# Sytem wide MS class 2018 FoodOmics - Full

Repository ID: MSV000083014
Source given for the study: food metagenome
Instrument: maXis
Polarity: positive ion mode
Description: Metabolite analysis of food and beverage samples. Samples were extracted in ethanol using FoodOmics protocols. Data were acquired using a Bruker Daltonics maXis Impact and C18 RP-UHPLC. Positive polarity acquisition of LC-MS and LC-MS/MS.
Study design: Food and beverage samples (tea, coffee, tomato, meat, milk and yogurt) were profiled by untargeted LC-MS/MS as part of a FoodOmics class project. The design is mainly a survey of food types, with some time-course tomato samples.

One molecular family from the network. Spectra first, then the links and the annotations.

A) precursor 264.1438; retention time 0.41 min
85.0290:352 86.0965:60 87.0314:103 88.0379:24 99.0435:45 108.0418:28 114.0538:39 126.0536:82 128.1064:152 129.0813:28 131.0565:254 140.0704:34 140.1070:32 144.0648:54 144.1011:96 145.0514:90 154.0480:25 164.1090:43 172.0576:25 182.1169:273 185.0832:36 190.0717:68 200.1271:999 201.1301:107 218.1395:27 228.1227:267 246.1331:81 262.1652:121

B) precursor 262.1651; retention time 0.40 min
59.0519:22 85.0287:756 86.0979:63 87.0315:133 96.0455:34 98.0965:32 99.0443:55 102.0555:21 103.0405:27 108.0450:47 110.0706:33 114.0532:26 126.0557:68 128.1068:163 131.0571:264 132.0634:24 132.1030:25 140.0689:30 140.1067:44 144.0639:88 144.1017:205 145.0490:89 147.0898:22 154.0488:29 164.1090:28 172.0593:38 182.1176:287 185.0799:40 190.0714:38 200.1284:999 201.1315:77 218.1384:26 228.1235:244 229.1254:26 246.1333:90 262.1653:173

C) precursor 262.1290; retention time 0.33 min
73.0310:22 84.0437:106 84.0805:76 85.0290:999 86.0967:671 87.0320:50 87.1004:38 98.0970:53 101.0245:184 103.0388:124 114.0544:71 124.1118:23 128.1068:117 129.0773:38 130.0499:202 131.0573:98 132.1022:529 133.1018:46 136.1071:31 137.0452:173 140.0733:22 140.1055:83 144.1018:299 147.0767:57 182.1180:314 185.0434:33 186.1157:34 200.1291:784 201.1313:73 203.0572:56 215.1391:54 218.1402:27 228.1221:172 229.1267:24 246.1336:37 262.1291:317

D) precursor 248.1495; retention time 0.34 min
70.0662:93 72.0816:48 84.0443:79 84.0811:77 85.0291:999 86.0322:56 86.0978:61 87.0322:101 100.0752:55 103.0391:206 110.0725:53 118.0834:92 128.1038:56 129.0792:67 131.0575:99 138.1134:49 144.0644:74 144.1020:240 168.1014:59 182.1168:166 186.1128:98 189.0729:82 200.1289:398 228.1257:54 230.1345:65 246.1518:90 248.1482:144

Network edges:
B to A: +1.9788, +O -CH2
D to B: +14.0156, +CH2
D to C: +13.9795, +O -H2

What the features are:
B: Fragment formulas: 228.1235 C11H18NO4+, 200.1284 C10H18NO3+, 182.1176 C10H16NO2+, 144.1017 C7H14NO2+, 128.1068 C7H14NO+, 85.0287 C4H5O2+. CAR 5:0;O, C12H23NO5, [M+H]+; acylcarnitine by its class-specific fragments.
A: C11H22NO6+; most likely C11H21NO6 as [M+H]+. No structure assigned.
D: CAR 4:0;O, C11H21NO5, [M+H]+; acylcarnitine by its class-specific fragments.
C: Peaks explained: 200.1291 C10H18NO3+, 182.1180 C10H16NO2+, 144.1018 C7H14NO2+, 132.1022 C6H14NO2+, 86.0967 C5H12N+, 85.0290 C4H5O2+. Level 3: CAR 4:1;O2 | C11H19NO6 | [M+H]+.
